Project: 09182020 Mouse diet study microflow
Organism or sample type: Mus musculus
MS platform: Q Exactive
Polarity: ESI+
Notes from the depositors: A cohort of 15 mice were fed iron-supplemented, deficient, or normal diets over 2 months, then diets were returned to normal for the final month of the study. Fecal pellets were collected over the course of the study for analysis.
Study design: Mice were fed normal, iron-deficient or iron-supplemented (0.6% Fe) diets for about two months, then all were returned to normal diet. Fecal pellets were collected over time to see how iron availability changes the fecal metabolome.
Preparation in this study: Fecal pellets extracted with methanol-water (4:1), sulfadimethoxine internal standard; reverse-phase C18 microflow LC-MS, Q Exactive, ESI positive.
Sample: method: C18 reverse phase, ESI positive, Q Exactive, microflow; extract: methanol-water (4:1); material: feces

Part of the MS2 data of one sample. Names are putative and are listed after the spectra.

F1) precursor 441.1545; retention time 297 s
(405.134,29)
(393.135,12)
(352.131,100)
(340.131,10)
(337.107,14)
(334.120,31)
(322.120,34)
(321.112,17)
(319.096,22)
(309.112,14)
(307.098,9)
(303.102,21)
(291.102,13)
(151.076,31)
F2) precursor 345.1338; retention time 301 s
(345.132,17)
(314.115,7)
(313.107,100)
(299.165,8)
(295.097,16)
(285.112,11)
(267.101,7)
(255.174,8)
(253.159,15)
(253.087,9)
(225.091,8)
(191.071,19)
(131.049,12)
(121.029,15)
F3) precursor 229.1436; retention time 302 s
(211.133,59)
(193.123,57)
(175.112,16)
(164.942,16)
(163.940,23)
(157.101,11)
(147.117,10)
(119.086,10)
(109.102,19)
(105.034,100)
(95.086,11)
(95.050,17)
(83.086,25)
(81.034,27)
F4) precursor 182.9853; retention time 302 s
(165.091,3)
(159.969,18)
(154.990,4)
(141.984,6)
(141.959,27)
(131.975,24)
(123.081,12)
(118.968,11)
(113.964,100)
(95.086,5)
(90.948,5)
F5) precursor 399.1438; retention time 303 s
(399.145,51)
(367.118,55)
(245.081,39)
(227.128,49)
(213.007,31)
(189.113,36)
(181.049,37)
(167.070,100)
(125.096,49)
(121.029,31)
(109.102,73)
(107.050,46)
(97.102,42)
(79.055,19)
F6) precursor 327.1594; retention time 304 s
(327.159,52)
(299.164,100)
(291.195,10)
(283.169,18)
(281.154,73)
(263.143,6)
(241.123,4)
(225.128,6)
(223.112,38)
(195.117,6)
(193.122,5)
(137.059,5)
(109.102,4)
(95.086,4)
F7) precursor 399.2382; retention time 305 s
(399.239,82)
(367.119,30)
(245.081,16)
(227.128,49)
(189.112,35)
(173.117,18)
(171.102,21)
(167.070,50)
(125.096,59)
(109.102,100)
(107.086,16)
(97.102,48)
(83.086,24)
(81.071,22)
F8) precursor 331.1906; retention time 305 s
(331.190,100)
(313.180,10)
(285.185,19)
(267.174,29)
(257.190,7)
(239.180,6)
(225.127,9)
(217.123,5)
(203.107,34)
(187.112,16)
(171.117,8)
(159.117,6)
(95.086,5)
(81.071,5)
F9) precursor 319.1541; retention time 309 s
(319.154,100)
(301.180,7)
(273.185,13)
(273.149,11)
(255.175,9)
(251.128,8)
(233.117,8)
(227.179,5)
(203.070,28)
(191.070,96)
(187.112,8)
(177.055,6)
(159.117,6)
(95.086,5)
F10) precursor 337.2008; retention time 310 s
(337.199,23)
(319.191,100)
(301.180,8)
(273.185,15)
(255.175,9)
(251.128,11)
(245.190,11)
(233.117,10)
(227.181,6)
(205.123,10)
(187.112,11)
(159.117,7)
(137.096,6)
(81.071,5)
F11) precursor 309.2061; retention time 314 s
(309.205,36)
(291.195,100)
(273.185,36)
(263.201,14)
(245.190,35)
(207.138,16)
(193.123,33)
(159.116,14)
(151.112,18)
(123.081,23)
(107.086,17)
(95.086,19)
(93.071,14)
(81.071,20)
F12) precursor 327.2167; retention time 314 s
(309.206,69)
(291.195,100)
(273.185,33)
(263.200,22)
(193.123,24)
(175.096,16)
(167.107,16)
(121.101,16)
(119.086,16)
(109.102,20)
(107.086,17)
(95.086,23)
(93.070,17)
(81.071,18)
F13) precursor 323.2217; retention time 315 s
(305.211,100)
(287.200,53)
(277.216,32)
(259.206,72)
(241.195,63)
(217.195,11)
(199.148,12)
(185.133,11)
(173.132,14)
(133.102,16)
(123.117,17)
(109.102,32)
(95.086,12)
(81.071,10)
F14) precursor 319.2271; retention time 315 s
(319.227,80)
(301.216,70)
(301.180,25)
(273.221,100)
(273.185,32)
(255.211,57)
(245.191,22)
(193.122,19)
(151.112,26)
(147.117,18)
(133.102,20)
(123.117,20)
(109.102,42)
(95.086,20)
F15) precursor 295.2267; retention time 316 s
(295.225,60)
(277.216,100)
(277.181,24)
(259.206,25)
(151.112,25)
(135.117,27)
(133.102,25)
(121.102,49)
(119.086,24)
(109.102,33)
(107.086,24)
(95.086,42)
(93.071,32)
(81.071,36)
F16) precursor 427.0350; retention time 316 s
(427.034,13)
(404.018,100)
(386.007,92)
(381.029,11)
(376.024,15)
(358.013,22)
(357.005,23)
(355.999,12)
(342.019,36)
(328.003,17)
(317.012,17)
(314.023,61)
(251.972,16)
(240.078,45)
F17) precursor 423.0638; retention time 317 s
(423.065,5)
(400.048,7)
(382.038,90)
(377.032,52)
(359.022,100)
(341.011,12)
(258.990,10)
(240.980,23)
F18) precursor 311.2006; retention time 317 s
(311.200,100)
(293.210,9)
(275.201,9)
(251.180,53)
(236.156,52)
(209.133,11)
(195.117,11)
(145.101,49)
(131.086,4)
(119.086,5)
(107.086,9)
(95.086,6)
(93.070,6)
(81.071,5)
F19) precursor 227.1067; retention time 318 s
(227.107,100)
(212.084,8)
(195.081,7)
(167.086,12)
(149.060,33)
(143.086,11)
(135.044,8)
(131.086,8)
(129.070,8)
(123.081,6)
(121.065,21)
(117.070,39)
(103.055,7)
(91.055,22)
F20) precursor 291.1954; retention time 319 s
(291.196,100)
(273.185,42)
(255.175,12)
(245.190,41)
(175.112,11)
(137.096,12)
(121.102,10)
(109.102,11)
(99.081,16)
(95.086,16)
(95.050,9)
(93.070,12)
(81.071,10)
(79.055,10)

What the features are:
F1 (441.1545): Best ion formula, uncertain: C24H25O8+.
Assigned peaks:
405.134 C24H21O6+ loss of 2 H2O
352.131 C21H20O5+•
340.131 C20H20O5+•
337.107 C20H17O5+ loss of C4H8O3
334.120 C21H18O4+•
322.120 C20H18O4+•
321.112 C20H17O4+ loss of C4H8O4
319.096 C20H15O4+ loss of C4H10O4
309.112 C19H17O4+ loss of C5H8O4
307.098 C19H15O4+ loss of C5H10O4
303.102 C20H15O3+ loss of C4H10O5
291.102 C19H15O3+ loss of C5H10O5
151.076 C9H11O2+
F2 (345.1338): The ion is C19H21O6+.
Assigned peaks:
345.132 C19H21O6+ precursor
313.107 C18H17O5+ loss of CH4O
295.097 C18H15O4+ loss of CH6O2
285.112 C17H17O4+ loss of C2H4O2
225.091 C15H13O2+ loss of C4H8O4
191.071 C11H11O3+ loss of C8H10O3
131.049 C9H7O+
121.029 C7H5O2+
F3 (229.1436): Ion C12H21O4+, likely [M+H]+ of C12H20O4; structure open.
Assigned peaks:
211.133 C12H19O3+ loss of H2O
193.123 C12H17O2+ loss of 2 H2O
175.112 C12H15O+ loss of 3 H2O
157.101 C12H13+ loss of H8O4
147.117 C11H15+ loss of CH6O4
119.086 C9H11+ loss of C3H10O4
109.102 C8H13+ loss of C4H8O4
105.034 C7H5O+ loss of C5H16O3
95.086 C7H11+ loss of C5H10O4
95.050 C6H7O+ loss of C6H14O3
83.086 C6H11+ loss of C6H10O4
81.034 C5H5O+ loss of C7H16O3
F4 (182.9853): No confident match or formula.
F5 (399.1438): The ion is C22H23O7+.
Possible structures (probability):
0.08 COc1cc(C=C2C(=O)OCC2Cc2cc(OC)c(O)c(OC)c2)cc(OC)c1O as [M+H-H2O]+ (in silico)
0.07 Ciwujiatone, COc1cc(C(=O)C2COC(c3cc(OC)c(O)c(OC)c3)C2CO)cc(OC)c1O as [M+H-2H2O]+
0.85 something else
Assigned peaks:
399.145 C22H23O7+ precursor
367.118 C21H19O6+ loss of CH4O
245.081 C14H13O4+ loss of C8H10O3
181.049 C9H9O4+
167.070 C9H11O3+
125.096 C8H13O+
121.029 C7H5O2+
109.102 C8H13+
107.050 C7H7O+
97.102 C7H13+
79.055 C6H7+
F6 (327.1594): The ion is C20H23O4+.
Possible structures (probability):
0.32 CC12CCCC3(C)C1=C(OC2=O)C(=O)c1cc(C(C)(C)O)ccc13 as [M+H]+
0.06 Cc1c2c3c(cc(=O)c1C)CCC14C(=O)OC(CC1C)C(C2)C34O as [M+H]+
0.05 CC1(C(=O)O)CCCC2(C)C1=C(O)C(=O)c1cc(C(C)(C)O)ccc12 as [M+H-H2O]+
0.05 Cc1cc(=O)c(C)c2c3c1CC1C4CC(C)C(CC2)(C(=O)O4)C31O as [M+H]+
0.52 something else
Assigned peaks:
327.159 C20H23O4+ precursor
299.164 C19H23O3+ loss of CO
283.169 C19H23O2+ loss of CO2
281.154 C19H21O2+ loss of CH2O2
263.143 C19H19O+ loss of CH2O2 + H2O
241.123 C16H17O2+ loss of C4H6O2
225.128 C16H17O+ loss of C4H6O3
223.112 C16H15O+ loss of C4H8O3
195.117 C15H15+ loss of C5H8O4
193.122 C12H17O2+ loss of C8H6O2
137.059 C8H9O2+ loss of C12H14O2
F7 (399.2382): The ion is C21H35O7+.
Assigned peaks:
399.239 C21H35O7+ precursor
227.128 C12H19O4+ loss of C9H16O3
189.112 C9H17O4+
173.117 C9H17O3+
171.102 C9H15O3+
167.070 C9H11O3+
125.096 C8H13O+
109.102 C8H13+
107.086 C8H11+
97.102 C7H13+
83.086 C6H11+
81.071 C6H9+
F8 (331.1906): The ion is C20H27O4+.
Assigned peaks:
331.190 C20H27O4+ precursor
313.180 C20H25O3+ loss of H2O
285.185 C19H25O2+ loss of CH2O2
267.174 C19H23O+ loss of CH2O2 + H2O
257.190 C18H25O+ loss of C2H2O3
239.180 C18H23+ loss of C2H4O4
225.127 C16H17O+ loss of C4H10O3
217.123 C14H17O2+ loss of C6H10O2
203.107 C13H15O2+ loss of C7H12O2
187.112 C13H15O+ loss of C7H12O3
171.117 C13H15+ loss of C7H12O4
159.117 C12H15+ loss of C8H12O4
95.086 C7H11+
81.071 C6H9+
F9 (319.1541): Ion C18H23O5+, likely [M+H]+ of C18H22O5; structure open.
Assigned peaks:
319.154 C18H23O5+ precursor
273.149 C17H21O3+ loss of CH2O2
251.128 C14H19O4+ loss of C4H4O
233.117 C14H17O3+ loss of C4H6O2
203.070 C12H11O3+ loss of C6H12O2
191.070 C11H11O3+ loss of C7H12O2
187.112 C13H15O+ loss of C5H8O4
177.055 C10H9O3+ loss of C8H14O2
159.117 C12H15+ loss of C6H8O5
95.086 C7H11+
F10 (337.2008): Ion C19H29O5+, likely [M+H]+ of C19H28O5; structure open.
Possible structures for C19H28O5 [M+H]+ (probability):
0.24 CC1(CCC(=O)O)C(=O)CCC2C1CCC1(C)C(C(=O)O)CCC21
0.04 CC(=O)C(=O)C1(C)CCC2C(C)(C)C(=O)CCC2(C)C1CC(=O)O
0.72 something else
Assigned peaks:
337.199 C19H29O5+ precursor
319.191 C19H27O4+ loss of H2O
301.180 C19H25O3+ loss of 2 H2O
273.185 C18H25O2+ loss of CH2O2 + H2O
255.175 C18H23O+ loss of CH6O4
251.128 C14H19O4+ loss of C5H10O
245.190 C17H25O+ loss of C2H4O4
233.117 C14H17O3+ loss of C5H12O2
227.181 C17H23+ loss of C2H6O5
205.123 C13H17O2+ loss of C6H12O3
187.112 C13H15O+ loss of C6H14O4
159.117 C12H15+ loss of C7H14O5
137.096 C9H13O+
81.071 C6H9+
F11 (309.2061): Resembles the [M+H-2H2O]+ spectrum of FA 18:2;O3 (m/z 293.2111); the precursor differs by +O. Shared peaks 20, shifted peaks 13. Ion formula C18H29O4+. Treat the relationship as a lead only. Possibly an in-source product of F12.
Assigned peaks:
309.205 C18H29O4+ precursor
291.195 C18H27O3+ loss of H2O
273.185 C18H25O2+ loss of 2 H2O
263.201 C17H27O2+ loss of CH2O2
245.190 C17H25O+ loss of CH2O2 + H2O
159.116 C12H15+ loss of C6H14O4
151.112 C10H15O+ loss of C8H14O3
123.081 C8H11O+ loss of C10H18O3
107.086 C8H11+
95.086 C7H11+
93.071 C7H9+
81.071 C6H9+
F12 (327.2167): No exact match. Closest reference: FA 18:2;O3 ([M+H-H2O]+ 311.2217), shifted by +15.9949 (+O). (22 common, 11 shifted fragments) That gives C18H31O5+. The link is tentative.
Assigned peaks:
309.206 C18H29O4+ loss of H2O
291.195 C18H27O3+ loss of 2 H2O
273.185 C18H25O2+ loss of 3 H2O
193.123 C12H17O2+ loss of C6H14O3
167.107 C10H15O2+ loss of C8H16O3
119.086 C9H11+
109.102 C8H13+
107.086 C8H11+
95.086 C7H11+
93.070 C7H9+
81.071 C6H9+
F13 (323.2217): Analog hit: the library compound | C=CC1(C)CC(O)C2(CCC3C(C)(C(=O)O)CCCC3(C)C2=O)C1 | [M+H]+ | delta -12.0000 | -C. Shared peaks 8, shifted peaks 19. Likely C19H30O4, observed as [M+H]+. The link is tentative.
Assigned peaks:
305.211 C19H29O3+ loss of H2O
287.200 C19H27O2+ loss of 2 H2O
277.216 C18H29O2+ loss of CH2O2
259.206 C18H27O+ loss of CH2O2 + H2O
241.195 C18H25+ loss of CH6O4
217.195 C16H25+ loss of C3H6O4
173.132 C13H17+ loss of C6H14O4
133.102 C10H13+ loss of C9H18O4
123.117 C9H15+
109.102 C8H13+
95.086 C7H11+
F14 (319.2271): The ion is C20H31O3+. Likely class: Prenol lipids.
Assigned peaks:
319.227 C20H31O3+ precursor
301.216 C20H29O2+ loss of H2O
273.221 C19H29O+ loss of CH2O2
273.185 C18H25O2+ loss of C2H6O
255.211 C19H27+ loss of CH2O2 + H2O
245.191 C17H25O+ loss of C3H6O2
193.122 C12H17O2+ loss of C8H14O
151.112 C10H15O+ loss of C10H16O2
147.117 C11H15+ loss of C9H16O3
133.102 C10H13+ loss of C10H18O3
123.117 C9H15+ loss of C11H16O3
109.102 C8H13+
95.086 C7H11+
F15 (295.2267): C18H30O3, [M+H]+: FA 18:3;O or an isomer (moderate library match). Class: fatty acid.
Assigned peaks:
295.225 C18H31O3+ precursor
277.216 C18H29O2+ loss of H2O
259.206 C18H27O+ loss of 2 H2O
151.112 C10H15O+ loss of C8H16O2
135.117 C10H15+ loss of C8H16O3
133.102 C10H13+ loss of C8H18O3
119.086 C9H11+ loss of C9H20O3
109.102 C8H13+ loss of C10H18O3
107.086 C8H11+ loss of C10H20O3
95.086 C7H11+
93.071 C7H9+
81.071 C6H9+
F16 (427.0350): No confident match or formula.
F17 (423.0638): Unknown.
F18 (311.2006): The ion is C21H27O2+.
Assigned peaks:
311.200 C21H27O2+ precursor
251.180 C19H23+ loss of C2H4O2
236.156 C18H20+•
209.133 C16H17+ loss of C5H10O2
195.117 C15H15+ loss of C6H12O2
145.101 C11H13+ loss of C10H14O2
131.086 C10H11+ loss of C11H16O2
119.086 C9H11+ loss of C12H16O2
107.086 C8H11+
95.086 C7H11+
93.070 C7H9+
81.071 C6H9+
F19 (227.1067): The ion is C15H15O2+.
Assigned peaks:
227.107 C15H15O2+ precursor
212.084 C14H12O2+•
195.081 C14H11O+ loss of CH4O
167.086 C13H11+ loss of C2H4O2
149.060 C9H9O2+ loss of C6H6
143.086 C11H11+ loss of C4H4O2
135.044 C8H7O2+ loss of C7H8
131.086 C10H11+ loss of C5H4O2
129.070 C10H9+ loss of C5H6O2
123.081 C8H11O+ loss of C7H4O
121.065 C8H9O+ loss of C7H6O
117.070 C9H9+ loss of C6H6O2
103.055 C8H7+ loss of C7H8O2
91.055 C7H7+ loss of C8H8O2
F20 (291.1954): The ion is C18H27O3+.
Assigned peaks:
291.196 C18H27O3+ precursor
273.185 C18H25O2+ loss of H2O
255.175 C18H23O+ loss of 2 H2O
245.190 C17H25O+ loss of CH2O2
175.112 C12H15O+ loss of C6H12O2
137.096 C9H13O+ loss of C9H14O2
109.102 C8H13+ loss of C10H14O3
99.081 C6H11O+ loss of C12H16O2
95.086 C7H11+ loss of C11H16O3
95.050 C6H7O+ loss of C12H20O2
93.070 C7H9+ loss of C11H18O3
81.071 C6H9+
79.055 C6H7+
